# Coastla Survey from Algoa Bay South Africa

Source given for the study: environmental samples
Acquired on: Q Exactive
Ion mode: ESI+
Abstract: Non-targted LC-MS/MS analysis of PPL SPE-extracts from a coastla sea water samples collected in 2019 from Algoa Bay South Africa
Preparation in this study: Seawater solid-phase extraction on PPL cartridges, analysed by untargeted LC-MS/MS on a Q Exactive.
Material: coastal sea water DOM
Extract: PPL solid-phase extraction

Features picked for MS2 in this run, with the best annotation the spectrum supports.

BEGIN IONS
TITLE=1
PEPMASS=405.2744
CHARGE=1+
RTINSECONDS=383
80.9484 51
164.1073 59 C10H14NO+
178.1225 73 C11H16NO+
192.1025 97 C11H14NO2+
206.1172 125 C12H16NO2+
236.1275 133 C13H18NO3+
249.1239 63 C13H17N2O3+
250.1435 109 C14H20NO3+
279.1462 831 C15H21NO4+•
369.2555 50
370.2365 189
387.2651 75 C23H35N2O3+
388.2477 999 C23H34NO4+
405.2747 560 precursor
END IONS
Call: Ion formula C23H37N2O4+; adduct and structure open. Confidence 0.99.

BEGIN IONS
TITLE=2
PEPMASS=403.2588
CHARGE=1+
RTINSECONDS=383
136.0994 33 C8H12N2+•
149.1072 60 C9H13N2+
175.1228 18 C11H15N2+
177.1023 25 C10H13N2O+
205.1338 130 C12H17N2O+
222.1361 71 C12H18N2O2+•
223.1440 317 C12H19N2O2+
247.1435 35 C14H19N2O2+
248.1514 29
249.1238 25 C13H17N2O3+
249.1598 28 C14H21N2O2+
250.1307 13
251.0204 18
251.1383 41
265.1543 13 C14H21N2O3+
279.1698 16 C15H23N2O3+
293.1505 14 C15H21N2O4+
385.2480 25 C23H33N2O3+
403.2589 999 precursor
END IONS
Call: Ion C23H35N2O4+, likely [M+H]+ of C23H34N2O4; structure open. Confidence 0.82.

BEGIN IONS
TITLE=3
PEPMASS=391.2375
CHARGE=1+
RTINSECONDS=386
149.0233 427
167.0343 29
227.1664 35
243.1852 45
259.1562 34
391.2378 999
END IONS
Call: No annotation.

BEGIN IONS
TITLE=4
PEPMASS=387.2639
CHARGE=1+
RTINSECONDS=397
79.0549 79 C6H7+
81.0702 26 C6H9+
85.0766 71 C4H9N2+
91.0547 27 C7H7+
93.0703 56 C7H9+
109.0650 68 C7H9O+
121.1011 29
142.0862 26 C7H12NO2+
149.1074 31 C9H13N2+
163.1232 31 C10H15N2+
164.1308 35 C10H16N2+•
170.1171 55 C9H16NO2+
176.1071 29 C11H14NO+
177.1021 33 C10H13N2O+
178.1097 36 C10H14N2O+•
180.1021 27 C10H14NO2+
190.1226 49 C12H16NO+
191.1179 35 C11H15N2O+
194.1175 283 C11H16NO2+
206.1182 50 C12H16NO2+
220.1333 26 C13H18NO2+
237.1592 108 C13H21N2O2+
258.1865 42 C17H24NO+
265.1550 150 C14H21N2O3+
344.2221 126 C21H30NO3+
352.2261 49
370.2371 22 C23H32NO3+
387.2638 999 precursor
END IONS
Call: Ion formula C23H35N2O3+; adduct and structure open. Confidence 0.98.

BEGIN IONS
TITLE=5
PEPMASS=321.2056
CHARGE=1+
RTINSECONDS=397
79.0548 740 C6H7+
81.0705 297 C6H9+
83.0496 145 C5H7O+
91.0548 277 C7H7+
93.0703 919 C7H9+
95.0861 157 C7H11+
103.0396 146
105.0703 283 C8H9+
111.0446 147 C6H7O2+
117.0701 175 C9H9+
119.0857 365 C9H11+
121.1013 999
129.0549 187
131.0856 381 C10H11+
133.1010 249
135.1170 148 C10H15+
145.1011 573 C11H13+
159.1168 218 C12H15+
163.1113 189 C11H15O+
169.1010 144 C13H13+
185.1327 169 C14H17+
187.1118 144 C13H15O+
187.1482 269 C14H19+
201.1634 426 C15H21+
211.1476 276
229.1588 473 C16H21O+
303.1962 196
321.2061 601 precursor
END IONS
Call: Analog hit: 7-hydroxy-10-(hydroxymethyl)-4,8,11,15-tetramethylbicyclo[11.2.0]pentadeca-4,8,14-trien-6-one | CC1=CC(=O)C(O)C(C)=CC(CO)C(C)CC2C=C(C)C2CC1 | [M+H]+ | delta +1.9793 | +O -CH2. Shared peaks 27, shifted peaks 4. So [M+H]+ of C19H28O4. The link is tentative.

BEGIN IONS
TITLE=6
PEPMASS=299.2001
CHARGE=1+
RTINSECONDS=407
81.0703 117 C6H9+
91.0547 115 C7H7+
93.0704 115 C7H9+
95.0861 215 C7H11+
105.0702 106 C8H9+
107.0859 136 C8H11+
117.0700 200 C9H9+
119.0860 149 C9H11+
125.0964 96 C8H13O+
129.0702 236 C10H9+
131.0857 182 C10H11+
133.1013 123
141.0699 101 C11H9+
143.0856 280 C11H11+
145.1010 229 C11H13+
155.0854 112 C12H11+
157.1012 349 C12H13+
159.1172 140 C12H15+
169.1011 153 C13H13+
171.1168 396 C13H15+
183.1165 147 C14H15+
185.1325 270 C14H17+
195.1175 109 C15H15+
197.1328 206 C15H17+
199.1492 140 C15H19+
263.1795 293 C20H23+
281.1900 307 C20H25O+
299.2005 999 precursor
END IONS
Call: Ion formula C20H27O2+; adduct and structure open. Confidence 1.00.

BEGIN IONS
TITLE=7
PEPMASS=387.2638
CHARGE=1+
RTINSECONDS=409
79.0549 45 C6H7+
80.9483 32
81.0704 54 C6H9+
85.0765 58 C4H9N2+
91.0547 34 C7H7+
93.0701 55 C7H9+
105.0702 31 C8H9+
107.0859 35 C8H11+
109.0650 55 C7H9O+
121.1023 33
142.0863 37 C7H12NO2+
143.0862 31 C11H11+
163.1231 34 C10H15N2+
170.1171 44 C9H16NO2+
177.1019 39 C10H13N2O+
190.1230 50 C12H16NO+
191.1182 60 C11H15N2O+
194.1174 278 C11H16NO2+
195.0637 40
206.1177 39 C12H16NO2+
237.1600 132 C13H21N2O2+
258.1841 36
265.1549 106 C14H21N2O3+
314.2106 55
344.2229 127 C21H30NO3+
352.2253 53
370.2365 102
387.2638 999 precursor
END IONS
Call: Ion formula C23H35N2O3+; adduct and structure open. Confidence 0.98.

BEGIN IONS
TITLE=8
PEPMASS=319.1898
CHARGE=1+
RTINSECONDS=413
79.0548 577 C6H7+
81.0705 118 C6H9+
91.0547 316 C7H7+
93.0703 443 C7H9+
95.0496 267 C6H7O+
95.0860 120 C7H11+
105.0702 229 C8H9+
107.0494 79 C7H7O+
107.0858 999 C8H11+
109.0651 83 C7H9O+
113.0600 76 C6H9O2+
117.0700 122 C9H9+
119.0857 127 C9H11+
121.1015 202
129.0551 127 C6H9O3+
129.0698 149 C10H9+
131.0856 160 C10H11+
133.1016 80
143.0855 178 C11H11+
145.1012 106 C11H13+
149.0961 81 C10H13O+
157.1013 127 C12H13+
185.1322 204 C14H17+
199.1477 101 C15H19+
203.1427 64 C14H19O+
223.1320 61
227.1428 104 C16H19O+
319.1902 217 precursor
END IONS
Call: Ion formula C19H27O4+; adduct and structure open. Confidence 1.00.

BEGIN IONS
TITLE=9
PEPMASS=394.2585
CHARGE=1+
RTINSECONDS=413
80.9485 67
81.0706 73 C6H9+
91.0548 60 C7H7+
93.0703 161 C7H9+
95.0860 98 C7H11+
105.0702 120 C8H9+
119.0858 78 C9H11+
121.1014 146
129.0702 61 C10H9+
131.0857 79 C10H11+
133.1019 69
135.0807 64 C9H11O+
135.1167 66 C10H15+
143.0855 74 C11H11+
145.1018 76 C11H13+
147.0809 94 C10H11O+
147.1171 74 C11H15+
169.1006 67 C13H13+
197.1331 82 C15H17+
207.1182 63
215.1456 69
260.0342 58
281.1888 92
298.2148 63
299.2021 95
316.2278 120 C20H30NO2+
334.2378 999 C20H32NO3+
376.2506 111
END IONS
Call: Ion formula C22H36NO5+; adduct and structure open. Confidence 0.99.

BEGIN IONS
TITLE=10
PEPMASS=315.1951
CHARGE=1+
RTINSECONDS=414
79.0549 109 C6H7+
80.9484 109
81.0703 235 C6H9+
91.0547 149 C7H7+
93.0704 207 C7H9+
105.0704 180 C8H9+
107.0495 98 C7H7O+
109.0651 365 C7H9O+
117.0699 298 C9H9+
119.0858 101 C9H11+
129.0702 113 C10H9+
131.0856 122 C10H11+
133.1012 93
137.0597 337 C8H9O2+
143.0856 128 C11H11+
145.1011 999 C11H13+
147.0800 107 C10H11O+
157.1014 115 C12H13+
159.1172 221 C12H15+
185.0960 78 C13H13O+
187.1126 194 C13H15O+
209.1337 82 C16H17+
212.2007 115
213.1273 83 C15H17O+
227.1181 107
279.1747 111 C20H23O+
297.1875 273
315.1955 348 precursor
END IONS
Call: Ion formula C20H27O3+; adduct and structure open. Confidence 0.99.

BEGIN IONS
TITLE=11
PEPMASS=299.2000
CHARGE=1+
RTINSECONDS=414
79.0548 92 C6H7+
81.0704 109 C6H9+
93.0704 91 C7H9+
95.0861 111 C7H11+
105.0703 104 C8H9+
107.0859 103 C8H11+
119.0858 113 C9H11+
123.0807 97 C8H11O+
129.0701 213 C10H9+
131.0859 135 C10H11+
133.1013 106
141.0701 77 C11H9+
143.0854 187 C11H11+
145.1015 72 C11H13+
157.1013 195 C12H13+
159.1177 104 C12H15+
169.1016 90 C13H13+
171.1168 232 C13H15+
183.1173 138 C14H15+
185.1329 146 C14H17+
197.1330 160 C15H17+
199.1487 105 C15H19+
221.1328 92 C17H17+
239.1803 76 C18H23+
253.1577 68
263.1794 174 C20H23+
281.1902 358 C20H25O+
299.2005 999 precursor
END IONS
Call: Ion formula C20H27O2+; adduct and structure open. Confidence 1.00.

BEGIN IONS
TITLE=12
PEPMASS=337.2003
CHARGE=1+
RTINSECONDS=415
79.0548 306 C6H7+
80.9483 68
81.0704 59 C6H9+
91.0547 152 C7H7+
93.0703 94 C7H9+
95.0497 101 C6H7O+
95.0861 61 C7H11+
105.0702 132 C8H9+
107.0858 999 C8H11+
109.0650 73 C7H9O+
113.0601 111 C6H9O2+
117.0702 65 C9H9+
119.0857 83 C9H11+
121.1015 80
129.0549 109 C6H9O3+
129.0695 69 C10H9+
131.0856 117 C10H11+
143.0856 154 C11H11+
145.1013 96 C11H13+
149.0957 70 C10H13O+
157.1009 84 C12H13+
183.1170 62 C14H15+
185.1323 208 C14H17+
199.1480 127 C15H19+
209.1322 76 C16H17+
227.1434 152 C16H19O+
245.1532 115 C16H21O2+
319.1900 139 C19H27O4+
END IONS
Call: Ion formula C19H29O5+; adduct and structure open. Confidence 0.99.
